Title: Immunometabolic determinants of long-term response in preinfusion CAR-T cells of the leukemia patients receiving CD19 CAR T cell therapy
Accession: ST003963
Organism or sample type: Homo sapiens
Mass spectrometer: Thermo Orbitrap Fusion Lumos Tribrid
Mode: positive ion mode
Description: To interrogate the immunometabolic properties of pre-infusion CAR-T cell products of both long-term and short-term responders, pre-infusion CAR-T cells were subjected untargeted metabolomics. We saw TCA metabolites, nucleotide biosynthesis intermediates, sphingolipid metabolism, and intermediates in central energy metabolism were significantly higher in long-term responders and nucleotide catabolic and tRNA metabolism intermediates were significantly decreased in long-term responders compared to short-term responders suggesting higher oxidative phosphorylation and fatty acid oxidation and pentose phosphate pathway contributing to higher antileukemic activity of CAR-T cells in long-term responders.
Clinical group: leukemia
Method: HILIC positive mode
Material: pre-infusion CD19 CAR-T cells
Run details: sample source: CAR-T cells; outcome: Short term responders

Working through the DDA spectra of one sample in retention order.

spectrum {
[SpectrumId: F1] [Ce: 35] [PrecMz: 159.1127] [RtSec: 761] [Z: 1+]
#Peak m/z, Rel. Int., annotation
56.0495, 2, 
70.0651, 11, C4H8N+ (C3H7NO2 lost)
72.0443, 3, 
84.0808, 4, 
87.0918, 2, 
88.0758, 15, C4H10NO+ (C3H5NO lost)
98.0601, 4, C5H8NO+ (C2H7NO lost)
113.1074, 4, 
129.0700, 2, 
129.1023, 3, 
131.1180, 100, C6H15N2O+ (CO lost)
159.1130, 24, precursor
}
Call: Ion formula C7H15N2O2+; adduct and structure open. Likely class: Diazinanes. Confidence 1.00.

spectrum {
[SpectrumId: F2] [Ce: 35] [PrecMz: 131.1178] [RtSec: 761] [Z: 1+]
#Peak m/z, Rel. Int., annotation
51.9669, 1, 
56.0494, 4, C3H6N+ (C3H9NO lost)
57.0698, 1, 
58.0651, 2, C3H8N+ (C3H7NO lost)
60.0444, 1, 
70.0650, 8, C4H8N+ (C2H7NO lost)
72.0443, 2, 
72.0809, 1, 
84.0682, 2, 
84.0806, 5, C5H10N+ (CH5NO lost)
85.0760, 2, 
86.0599, 4, 
87.0916, 3, 
88.0756, 16, C4H10NO+ (C2H5N lost)
91.0542, 2, 
113.0708, 3, 
113.1072, 3, C6H13N2+ (H2O lost)
129.1021, 3, 
131.1178, 100, precursor
}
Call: [M+H]+ of C6H14N2O. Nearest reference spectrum 1-Piperazineethanol, OCCN1CCNCC1; the fit is partial, so an isomer is as likely. Possibly an in-source product of F1.

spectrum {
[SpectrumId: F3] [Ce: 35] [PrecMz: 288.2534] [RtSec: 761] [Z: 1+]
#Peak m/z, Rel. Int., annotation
57.0698, 7, C4H9+
70.0650, 18, C4H8N+
88.0756, 58, C4H10NO+
93.9778, 3, 
105.0163, 4, 
106.0862, 100, C4H12NO2+ (C12H22O lost)
227.2008, 29, C14H27O2+ (C2H7NO lost)
253.1438, 4, 
288.2538, 31, precursor
}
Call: Level 2: Lauryl diethanolamide | C16H33NO3 | [M+H]+ | C(CO)N(CCO)C(=O)CCCCCCCCCCC The spectrum does not place double bonds or branches. Belongs to Fatty Acyls.

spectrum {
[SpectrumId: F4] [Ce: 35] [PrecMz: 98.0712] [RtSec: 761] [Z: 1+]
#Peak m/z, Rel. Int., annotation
52.0051, 5, 
54.0338, 42, C3H4N+ (CH4N2 lost)
56.0495, 8, C3H6N+ (CH2N2 lost)
57.0447, 30, C2H5N2+ (C2H3N lost)
57.0700, 9, 
70.0652, 6, 
81.0447, 60, C4H5N2+ (NH3 lost)
81.0700, 11, 
98.0714, 100, precursor
}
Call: Ion formula C4H8N3+; adduct and structure open. Confidence 1.00.

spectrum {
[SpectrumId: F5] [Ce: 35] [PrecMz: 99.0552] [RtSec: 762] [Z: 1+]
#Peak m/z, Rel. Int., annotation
55.0542, 5, 
58.0287, 8, C2H4NO+ (C2H3N lost)
70.0651, 5, 
71.0603, 24, C3H7N2+ (CO lost)
82.0287, 5, C4H4NO+ (NH3 lost)
99.0552, 100, precursor
}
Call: Ion formula C4H7N2O+; adduct and structure open. Confidence 1.00.

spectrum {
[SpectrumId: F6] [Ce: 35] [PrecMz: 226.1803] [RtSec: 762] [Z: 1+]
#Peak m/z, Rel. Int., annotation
55.0542, 43, C4H7+ (C9H17NO2 lost)
57.0698, 19, C4H9+ (C9H15NO2 lost)
67.0542, 19, C5H7+ (C8H17NO2 lost)
69.0699, 16, C5H9+ (C8H15NO2 lost)
79.0541, 19, C6H7+ (C7H17NO2 lost)
81.0699, 59, C6H9+ (C7H15NO2 lost)
82.8734, 15, 
83.0856, 35, C6H11+ (C7H13NO2 lost)
91.0543, 52, C7H7+ (C6H17NO2 lost)
95.0858, 28, C7H11+ (C6H13NO2 lost)
97.1012, 42, C7H13+ (C6H11NO2 lost)
107.0854, 26, C8H11+ (C5H13NO2 lost)
111.0806, 31, C7H11O+ (C6H13NO lost)
137.9566, 13, 
143.0000, 15, 
163.1483, 26, C12H19+ (CH5NO2 lost)
164.1076, 15, C10H14NO+ (C3H10O lost)
180.1751, 57, C12H22N+ (CH2O2 lost)
181.1592, 21, C12H21O+ (CH3NO lost)
198.1861, 24, C12H24NO+ (CO lost)
203.9935, 19, 
208.1697, 32, C13H22NO+ (H2O lost)
209.1547, 16, 
226.1808, 100, precursor
}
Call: Ion formula C13H24NO2+; adduct and structure open. Confidence 1.00.

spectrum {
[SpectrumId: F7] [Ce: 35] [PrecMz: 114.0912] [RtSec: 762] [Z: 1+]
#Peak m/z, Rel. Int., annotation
55.0542, 3, C4H7+ (C2H5NO lost)
57.9313, 2, 
60.0443, 3, C2H6NO+ (C4H6 lost)
69.0699, 5, C5H9+ (CH3NO lost)
72.0808, 4, C4H10N+ (C2H2O lost)
79.0541, 8, C6H7+ (H2O + NH3 lost)
86.0600, 4, C4H8NO+ (C2H4 lost)
96.0808, 3, C6H10N+ (H2O lost)
106.9632, 2, 
111.0405, 2, 
114.0912, 100, precursor
}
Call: Ion formula C6H12NO+; adduct and structure open. Confidence 1.00.

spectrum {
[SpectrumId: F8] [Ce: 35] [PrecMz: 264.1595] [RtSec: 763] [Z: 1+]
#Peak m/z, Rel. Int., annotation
70.0650, 3, 
79.0738, 2, 
81.0014, 2, 
88.0756, 22, C4H10NO+ (C11H12O2 lost)
109.0644, 4, 
121.0647, 14, C8H9O+ (C7H13NO2 lost)
128.1068, 17, C7H14NO+ (C8H8O2 lost)
149.0961, 100, C10H13O+ (C5H9NO2 lost)
159.0802, 3, 
177.0911, 5, C11H13O2+ (C4H9NO lost)
237.8130, 2, 
264.1598, 70, precursor
}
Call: Ion formula C15H22NO3+; adduct and structure open. Likely class: Organooxygen compounds. Confidence 1.00.

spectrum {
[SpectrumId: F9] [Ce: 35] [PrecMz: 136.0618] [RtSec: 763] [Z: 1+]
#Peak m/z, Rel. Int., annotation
67.0291, 1, C3H3N2+ (C2H3N3 lost)
92.0243, 4, C4H2N3+ (CH4N2 lost)
94.0400, 4, C4H4N3+ (CH2N2 lost)
109.0510, 1, C4H5N4+ (HCN lost)
112.0506, 1, 
119.0354, 21, C5H3N4+ (NH3 lost)
121.0888, 1, 
136.0619, 100, precursor
}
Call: Level 2: Adenine | C5H5N5 | [M+H]+ | Nc1ncnc2[nH]cnc12. Compound class: Organoheterocyclic compounds > Imidazopyrimidines.

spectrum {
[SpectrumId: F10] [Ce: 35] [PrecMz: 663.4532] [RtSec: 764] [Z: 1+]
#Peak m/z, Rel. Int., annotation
251.0466, 3, 
307.1096, 2, 
327.0786, 33, 
383.1412, 43, C22H24O4P+
439.1685, 2, 
439.2039, 61, C26H32O4P+
495.2666, 100, C30H40O4P+ (C12H24 lost)
495.3084, 3, 
551.3295, 46, C34H48O4P+ (C8H16 lost)
607.3919, 71, C38H56O4P+ (C4H8 lost)
663.4547, 50, precursor
}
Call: [M+H]+ of C42H63O4P. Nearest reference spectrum Tris(2,4-di-tert-butylphenyl)phosphate, CC(C)(C)c1ccc(OP(=O)(Oc2ccc(C(C)(C)C)cc2C(C)(C)C)Oc2ccc(C(C)(C)C)cc2C(C)(C)C)c(C(C)(C)C)c1; the fit is partial, so an isomer is as likely. Class: Organic acids and derivatives / Organic phosphoric acids and derivatives.

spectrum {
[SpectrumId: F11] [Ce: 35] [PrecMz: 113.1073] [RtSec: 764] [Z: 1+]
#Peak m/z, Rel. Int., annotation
54.0339, 1, C3H4N+ (C3H9N lost)
56.0494, 4, C3H6N+ (C3H7N lost)
58.0651, 1, C3H8N+ (C3H5N lost)
68.0495, 1, C4H6N+ (C2H7N lost)
69.0447, 3, C3H5N2+ (C3H8 lost)
70.0651, 3, C4H8N+ (C2H5N lost)
71.0605, 1, C3H7N2+ (C3H6 lost)
83.0604, 2, C4H7N2+ (C2H6 lost)
84.0681, 2, 
84.0807, 5, C5H10N+ (CH3N lost)
85.0760, 2, C4H9N2+ (C2H4 lost)
86.0601, 1, 
92.1219, 1, 
95.0602, 1, 
96.0446, 1, 
102.0397, 1, 
113.1073, 100, precursor
}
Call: Ion formula C6H13N2+; adduct and structure open. Likely class: Diazinanes. Confidence 1.00.

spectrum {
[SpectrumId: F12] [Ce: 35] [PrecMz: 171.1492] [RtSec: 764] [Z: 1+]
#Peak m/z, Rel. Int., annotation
55.0542, 32, C4H7+ (C5H12N2O lost)
72.0443, 95, C3H6NO+ (C6H13N lost)
83.0854, 23, C6H11+ (C3H8N2O lost)
87.0444, 8, 
89.0709, 51, C3H9N2O+ (C6H10 lost)
95.9650, 7, 
111.0549, 7, 
143.1177, 7, C7H15N2O+ (C2H4 lost)
153.0658, 8, 
171.1492, 100, precursor
}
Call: Ion C9H19N2O+, likely [M+H]+ of C9H18N2O; structure open. Confidence 0.88.
Candidates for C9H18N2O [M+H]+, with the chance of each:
- 3-Cyclohexyl-1,1-dimethylurea, CN(C)C(=O)NC1CCCCC1 (15%)
- other (85%)

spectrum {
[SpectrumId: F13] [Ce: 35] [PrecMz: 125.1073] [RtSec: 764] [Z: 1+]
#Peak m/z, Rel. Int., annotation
53.0386, 2, C4H5+ (C3H8N2 lost)
56.0494, 4, C3H6N+ (C4H7N lost)
57.0699, 5, C4H9+ (C3H4N2 lost)
63.9497, 2, 
69.0446, 14, C3H5N2+ (C4H8 lost)
70.0651, 1, C4H8N+ (C3H5N lost)
79.0542, 2, C6H7+ (CH6N2 lost)
80.0494, 4, C5H6N+ (C2H7N lost)
81.0465, 6, 
81.0696, 1, C6H9+ (CH4N2 lost)
82.0498, 5, 
83.0604, 5, C4H7N2+ (C3H6 lost)
84.0444, 3, 
87.8973, 1, 
95.0604, 2, C5H7N2+ (C2H6 lost)
97.0413, 5, 
97.0647, 2, 
97.0762, 3, C5H9N2+ (C2H4 lost)
98.0448, 2, 
98.0661, 1, 
107.0488, 2, 
107.0604, 7, 
109.0760, 16, C6H9N2+ (CH4 lost)
110.0839, 18, 
125.1075, 100, precursor
}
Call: Ion formula C7H13N2+; adduct and structure open. Confidence 1.00.

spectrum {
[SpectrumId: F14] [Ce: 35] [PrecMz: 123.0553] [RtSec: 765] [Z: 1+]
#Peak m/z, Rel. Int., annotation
53.0386, 4, C4H5+ (C2H2N2O lost)
55.0542, 3, 
67.0542, 4, 
78.0339, 5, C5H4N+ (CH3NO lost)
79.0542, 4, 
80.0495, 44, C5H6N+ (HNCO lost)
81.0699, 7, 
95.0492, 2, 
95.0605, 2, 
95.0856, 5, 
96.0444, 16, C5H6NO+ (HCN lost)
105.0703, 2, 
106.0290, 2, C6H4NO+ (NH3 lost)
106.0734, 2, 
107.0490, 1, 
108.0570, 2, 
111.0554, 2, 
123.0555, 100, precursor
}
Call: Formula C6H6N2O, ion [M+H]+. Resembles Nicotinamide (NC(=O)c1cccnc1) but not peak for peak; possibly an isomer. Ambiguous: Isonicotinamide (NC(=O)c1ccncc1) fits too. Compound class: Organoheterocyclic compounds / Pyridines and derivatives.

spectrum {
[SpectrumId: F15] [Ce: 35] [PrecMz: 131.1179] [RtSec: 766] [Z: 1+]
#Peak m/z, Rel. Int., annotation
56.0494, 4, C3H6N+ (C3H9NO lost)
58.0651, 1, C3H8N+ (C3H7NO lost)
60.0443, 1, 
70.0650, 10, C4H8N+ (C2H7NO lost)
72.0443, 2, 
72.0807, 1, 
74.0963, 1, 
83.0596, 1, 
84.0681, 2, 
84.0807, 5, C5H10N+ (CH5NO lost)
85.0759, 1, 
86.0599, 3, 
87.0041, 2, 
87.0916, 2, 
88.0757, 16, C4H10NO+ (C2H5N lost)
91.0542, 2, 
113.0709, 1, 
113.1073, 2, C6H13N2+ (H2O lost)
114.0547, 1, 
129.1023, 3, 
131.1179, 100, precursor
}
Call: Level 3: C6H14N2O | [M+H]+ | 1-Piperazineethanol or isomer | OCCN1CCNCC1

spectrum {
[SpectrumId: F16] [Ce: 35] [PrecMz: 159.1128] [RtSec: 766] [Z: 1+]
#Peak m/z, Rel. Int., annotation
70.0650, 11, C4H8N+ (C3H7NO2 lost)
72.0443, 3, 
84.0807, 3, 
88.0757, 18, C4H10NO+ (C3H5NO lost)
98.0600, 5, C5H8NO+ (C2H7NO lost)
113.1072, 4, 
129.0700, 2, 
129.1022, 3, 
131.1179, 100, C6H15N2O+ (CO lost)
159.1129, 23, precursor
}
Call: Ion formula C7H15N2O2+; adduct and structure open. Likely class: Diazinanes. Confidence 1.00.

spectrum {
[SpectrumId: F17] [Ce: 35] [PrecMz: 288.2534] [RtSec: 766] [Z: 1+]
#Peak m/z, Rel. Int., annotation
57.0698, 4, C4H9+
58.9190, 3, 
70.0650, 11, C4H8N+
86.0848, 3, 
88.0756, 53, C4H10NO+
91.0281, 3, 
95.0854, 4, C7H11+ (C9H23NO3 lost)
106.0862, 100, C4H12NO2+ (C12H22O lost)
109.1012, 5, C8H13+ (C8H21NO3 lost)
173.1279, 3, 
227.2010, 27, C14H27O2+ (C2H7NO lost)
267.9084, 3, 
270.2426, 4, C16H32NO2+ (H2O lost)
288.2538, 25, precursor
}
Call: Level 2: Lauryl diethanolamide | C16H33NO3 | [M+H]+ | CCCCCCCCCCCC(=O)N(CCO)CCO Chain isomers are possible. Class: Fatty Acyls.

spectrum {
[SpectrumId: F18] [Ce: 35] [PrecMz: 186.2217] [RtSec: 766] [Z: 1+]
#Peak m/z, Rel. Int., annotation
57.0698, 8, C4H9+ (*CCCC)
72.0808, 1, C4H10N+ (C8H18 lost)
74.0963, 5, C4H12N+ (C8H16 lost)
128.1434, 2, C8H18N+ (*N(CCCC)CCCC)
130.1591, 20, C8H20N+ (*N(CCCC)CCCC)
186.2220, 100, precursor
}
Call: C12H27N, seen as [M+H]+. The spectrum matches Tributylamine, CCCCN(CCCC)CCCC (MSI level 2).

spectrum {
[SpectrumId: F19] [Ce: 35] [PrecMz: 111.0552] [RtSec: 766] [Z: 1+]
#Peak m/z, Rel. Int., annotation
55.0178, 6, C3H3O+ (C2H4N2 lost)
55.0542, 13, C4H7+ (CN2O lost)
56.0494, 10, C3H6N+ (C2HNO lost)
57.0613, 4, 
69.0447, 11, C3H5N2+ (C2H2O lost)
70.0287, 7, C3H4NO+ (C2H3N lost)
70.0651, 9, 
81.0447, 5, C4H5N2+ (CH2O lost)
82.0525, 7, 
83.0491, 5, 
83.0603, 24, C4H7N2+ (CO lost)
83.0854, 5, 
91.0543, 7, 
93.0448, 11, C5H5N2+ (H2O lost)
93.0701, 6, 
94.0287, 5, C5H4NO+ (NH3 lost)
95.0492, 5, 
111.0553, 100, precursor
}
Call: Ion formula C5H7N2O+; adduct and structure open. Confidence 1.00.

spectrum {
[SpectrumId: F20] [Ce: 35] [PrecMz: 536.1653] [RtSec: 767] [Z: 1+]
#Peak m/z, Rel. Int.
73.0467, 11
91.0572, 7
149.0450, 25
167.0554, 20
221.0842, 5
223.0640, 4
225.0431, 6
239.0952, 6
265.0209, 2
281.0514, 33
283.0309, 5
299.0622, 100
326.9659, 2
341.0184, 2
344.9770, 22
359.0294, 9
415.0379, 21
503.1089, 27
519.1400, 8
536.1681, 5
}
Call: No annotation.

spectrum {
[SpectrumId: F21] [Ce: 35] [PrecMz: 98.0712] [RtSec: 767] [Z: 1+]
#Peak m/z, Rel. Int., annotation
54.0338, 90, C3H4N+ (CH4N2 lost)
56.0495, 8, C3H6N+ (CH2N2 lost)
57.0447, 44, C2H5N2+ (C2H3N lost)
57.0699, 13, 
70.0651, 10, 
79.0545, 5, 
81.0447, 55, C4H5N2+ (NH3 lost)
81.0698, 17, 
92.9494, 6, 
98.0713, 100, precursor
}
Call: Ion formula C4H8N3+; adduct and structure open. Confidence 1.00.

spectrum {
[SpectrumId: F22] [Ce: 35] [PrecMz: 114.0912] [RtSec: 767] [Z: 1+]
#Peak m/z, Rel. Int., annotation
51.0325, 3, 
55.0177, 3, C3H3O+ (C3H9N lost)
55.0542, 8, C4H7+ (C2H5NO lost)
60.0443, 4, C2H6NO+ (C4H6 lost)
69.0698, 5, C5H9+ (CH3NO lost)
72.0807, 8, C4H10N+ (C2H2O lost)
73.0649, 3, C4H9O+ (C2H3N lost)
78.0487, 2, 
79.0540, 9, C6H7+ (H2O + NH3 lost)
86.0601, 5, C4H8NO+ (C2H4 lost)
96.0806, 6, C6H10N+ (H2O lost)
97.0648, 3, C6H9O+ (NH3 lost)
110.0133, 2, 
114.0913, 100, precursor
}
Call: Ion formula C6H12NO+; adduct and structure open. Likely class: Lactams. Confidence 1.00.
